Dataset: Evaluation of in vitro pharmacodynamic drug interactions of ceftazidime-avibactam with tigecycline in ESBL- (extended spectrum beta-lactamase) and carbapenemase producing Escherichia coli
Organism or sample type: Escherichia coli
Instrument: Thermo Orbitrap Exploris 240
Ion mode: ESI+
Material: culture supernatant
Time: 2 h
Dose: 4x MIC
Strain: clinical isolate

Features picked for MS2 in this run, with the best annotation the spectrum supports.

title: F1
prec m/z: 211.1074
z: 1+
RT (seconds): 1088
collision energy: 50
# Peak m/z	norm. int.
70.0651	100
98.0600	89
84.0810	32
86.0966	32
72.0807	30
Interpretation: Fragment formulas: 98.0600 C5H8NO+, 70.0651 C4H8N+. The ion is C10H15N2O3+. Confidence 1.00.

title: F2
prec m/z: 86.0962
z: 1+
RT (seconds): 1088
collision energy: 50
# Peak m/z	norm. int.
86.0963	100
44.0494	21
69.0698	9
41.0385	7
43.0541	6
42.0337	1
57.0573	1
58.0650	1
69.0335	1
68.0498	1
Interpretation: The ion is C5H12N+. May be an in-source fragment. Confidence 1.00.

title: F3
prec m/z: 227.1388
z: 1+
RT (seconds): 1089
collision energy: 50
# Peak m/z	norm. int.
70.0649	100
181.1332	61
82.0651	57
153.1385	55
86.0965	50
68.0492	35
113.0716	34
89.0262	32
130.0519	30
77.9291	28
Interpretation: Fragments: 181.1332 C10H17N2O+, 153.1385 C9H17N2+, 86.0965 C5H12N+, 82.0651 C5H8N+, 70.0649 C4H8N+, 68.0492 C4H6N+. Ion C11H19N2O3+, likely [M+H]+ of C11H18N2O3; structure open. Likely class: Carboxylic acids and derivatives. Confidence 0.93.
